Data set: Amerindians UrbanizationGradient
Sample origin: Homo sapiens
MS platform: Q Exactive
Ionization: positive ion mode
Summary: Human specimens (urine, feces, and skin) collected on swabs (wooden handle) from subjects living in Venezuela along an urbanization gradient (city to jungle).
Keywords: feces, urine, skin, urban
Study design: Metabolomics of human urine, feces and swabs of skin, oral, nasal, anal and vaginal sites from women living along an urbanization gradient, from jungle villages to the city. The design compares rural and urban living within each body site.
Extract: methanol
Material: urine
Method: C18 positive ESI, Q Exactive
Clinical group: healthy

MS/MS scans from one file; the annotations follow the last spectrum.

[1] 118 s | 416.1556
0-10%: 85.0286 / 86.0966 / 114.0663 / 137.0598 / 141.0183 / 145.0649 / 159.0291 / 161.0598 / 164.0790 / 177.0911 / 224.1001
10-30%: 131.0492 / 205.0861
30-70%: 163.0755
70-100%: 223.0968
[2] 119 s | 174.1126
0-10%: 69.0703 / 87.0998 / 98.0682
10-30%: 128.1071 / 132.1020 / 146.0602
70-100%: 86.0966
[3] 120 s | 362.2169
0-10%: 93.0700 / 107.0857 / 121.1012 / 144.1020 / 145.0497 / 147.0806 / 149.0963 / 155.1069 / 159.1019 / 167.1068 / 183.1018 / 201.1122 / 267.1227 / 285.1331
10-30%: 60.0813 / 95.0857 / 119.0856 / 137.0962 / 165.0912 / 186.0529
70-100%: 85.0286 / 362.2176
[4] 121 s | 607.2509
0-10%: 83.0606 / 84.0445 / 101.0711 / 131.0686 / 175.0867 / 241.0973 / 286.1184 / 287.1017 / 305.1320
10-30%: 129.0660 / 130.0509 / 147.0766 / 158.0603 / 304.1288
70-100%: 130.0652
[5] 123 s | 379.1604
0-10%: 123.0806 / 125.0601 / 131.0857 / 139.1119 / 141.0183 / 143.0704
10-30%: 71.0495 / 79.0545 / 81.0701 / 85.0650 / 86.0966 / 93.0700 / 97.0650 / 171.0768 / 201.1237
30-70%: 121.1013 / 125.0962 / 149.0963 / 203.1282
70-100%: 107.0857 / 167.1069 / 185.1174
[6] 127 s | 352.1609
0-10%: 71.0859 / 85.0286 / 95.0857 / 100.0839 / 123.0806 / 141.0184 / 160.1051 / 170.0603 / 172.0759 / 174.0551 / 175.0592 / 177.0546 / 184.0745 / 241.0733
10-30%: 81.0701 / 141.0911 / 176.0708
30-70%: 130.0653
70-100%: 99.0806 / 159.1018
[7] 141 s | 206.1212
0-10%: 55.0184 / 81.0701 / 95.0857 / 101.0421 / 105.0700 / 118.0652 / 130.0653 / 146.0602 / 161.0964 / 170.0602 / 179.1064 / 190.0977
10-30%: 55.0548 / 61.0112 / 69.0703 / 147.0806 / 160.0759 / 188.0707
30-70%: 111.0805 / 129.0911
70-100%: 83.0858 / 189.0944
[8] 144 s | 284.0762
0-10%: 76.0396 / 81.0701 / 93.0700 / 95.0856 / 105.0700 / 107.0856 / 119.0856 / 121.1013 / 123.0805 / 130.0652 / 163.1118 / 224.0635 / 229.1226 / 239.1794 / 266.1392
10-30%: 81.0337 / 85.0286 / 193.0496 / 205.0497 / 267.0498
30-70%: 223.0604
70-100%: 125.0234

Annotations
1 (416.1556): Likely formula C18H22O10 ([M+NH4]+, ion C18H26NO10+). Confidence 0.99.
Candidates for C18H22O10 [M+NH4]+, with the chance of each: COc1cc(CC2CCC(=O)O2)ccc1OC1OC(C(=O)O)C(O)C(O)C1O (0.25); COc1ccc(CC2CCC(=O)O2)cc1OC1OC(C(=O)O)C(O)C(O)C1O (0.07); not listed (0.68)
Annotated peaks: 223.0968 C12H15O4+ (C6H11NO6 lost); 205.0861 C12H13O3+; 177.0911 C11H13O2+; 163.0755 C10H11O2+; 137.0598 C8H9O2+; 131.0492 C9H7O+
2 (174.1126): [M+H]+, C8H15NO3, CC(=O)NC(CC(C)C)C(=O)O, N-acetyl-l-leucine [level 2] Could also be N-Acetyl-D-allo-isoleucine (CCC(C)C(NC(C)=O)C(=O)O).
Annotated peaks: 132.1020 C6H14NO2+ (C2H2O lost); 128.1071 C7H14NO+ (CH2O2 lost); 86.0966 C5H12N+ (C3H4O3 lost)
3 (362.2169): [M+H]+ of CAR 10:1;O3, C17H31NO7. Confidence 0.92.
Annotated peaks: 362.2176 precursor; 285.1331 C14H21O6+ (C3H11NO lost); 267.1227 C14H19O5+ (C3H13NO2 lost); 201.1122 C10H17O4+ (C7H15NO3 lost); 186.0529 C8H10O5+•; 183.1018 C10H15O3+ (C7H17NO4 lost); 167.1068 C10H15O2+ (C7H17NO5 lost); 165.0912 C10H13O2+ (C7H19NO5 lost); 159.1019 C8H15O3+; 155.1069 C9H15O2+; 149.0963 C10H13O+; 147.0806 C10H11O+; 145.0497 C6H9O4+; 144.1020 C7H14NO2+; 137.0962 C9H13O+; 121.1012 C9H13+; 119.0856 C9H11+; 107.0857 C8H11+; 95.0857 C7H11+; 93.0700 C7H9+; 85.0286 C4H5O2+; 60.0813 C3H10N+
4 (607.2509): The ion is C30H35N6O8+. Class: Carboxylic acids and derivatives.
Candidates for C15H17N3O4 [2M+H]+, with the chance of each: indol-3-ylacetylglutamine, NC(=O)CCC(NC(=O)Cc1c[nH]c2ccccc12)C(=O)O (0.30); NC(=O)CCC(NC(=O)Cc1cc2ccccc2[nH]1)C(=O)O (0.10); not listed (0.60)
Annotated peaks: 304.1288 C15H18N3O4+; 286.1184 C15H16N3O3+; 241.0973 C14H13N2O2+; 175.0867 C10H11N2O+; 158.0603 C10H8NO+; 147.0766 C5H11N2O3+; 130.0652 C9H8N+; 130.0509 C5H8NO3+; 129.0660 C5H9N2O2+
5 (379.1604): Formula only (level 4): ion C16H27O10+; adduct uncertain.
Annotated peaks: 203.1282 C10H19O4+ (C6H8O6 lost); 185.1174 C10H17O3+ (C6H10O7 lost); 167.1069 C10H15O2+; 149.0963 C10H13O+; 143.0704 C7H11O3+; 141.0183 C6H5O4+; 139.1119 C9H15O+; 131.0857 C10H11+; 125.0962 C8H13O+; 125.0601 C7H9O2+; 123.0806 C8H11O+; 121.1013 C9H13+; 107.0857 C8H11+; 97.0650 C6H9O+; 93.0700 C7H9+; 85.0650 C5H9O+; 81.0701 C6H9+; 79.0545 C6H7+; 71.0495 C4H7O+
6 (352.1609): The ion is C14H26NO9+. Confidence 0.99.
Annotated peaks: 177.0546 C10H9O3+ (C4H17NO6 lost); 176.0708 C10H10NO2+ (C4H16O7 lost); 172.0759 C11H10NO+ (C3H16O8 lost); 170.0603 C11H8NO+ (C3H18O8 lost); 159.1018 C8H15O3+ (C6H11NO6 lost); 141.0911 C8H13O2+; 99.0806 C6H11O+; 85.0286 C4H5O2+; 81.0701 C6H9+; 71.0859 C5H11+
7 (206.1212): Ion formula probably C9H20NO2S+.
Annotated peaks: 189.0944 C9H17O2S+ (NH3 lost); 129.0911 C7H13O2+ (C2H7NS lost); 111.0805 C7H11O+ (C2H9NOS lost); 101.0421 C5H9S+ (C4H11NO2 lost); 83.0858 C6H11+ (C3H9NO2S lost); 69.0703 C5H9+ (C4H11NO2S lost); 61.0112 C2H5S+ (C7H15NO2 lost); 55.0548 C4H7+ (C5H13NO2S lost)
8 (284.0762): Ion formula probably C12H14NO7+. Confidence 0.80.
Annotated peaks: 267.0498 C12H11O7+ (NH3 lost); 223.0604 C11H11O5+ (CH3NO2 lost); 205.0497 C11H9O4+ (CH5NO3 lost); 193.0496 C10H9O4+ (C2H5NO3 lost); 125.0234 C6H5O3+ (C6H9NO4 lost); 121.1013 C9H13+ (C3HNO7 lost); 107.0856 C8H11+ (C4H3NO7 lost); 95.0856 C7H11+ (C5H3NO7 lost); 85.0286 C4H5O2+ (C8H9NO5 lost); 81.0337 C5H5O+
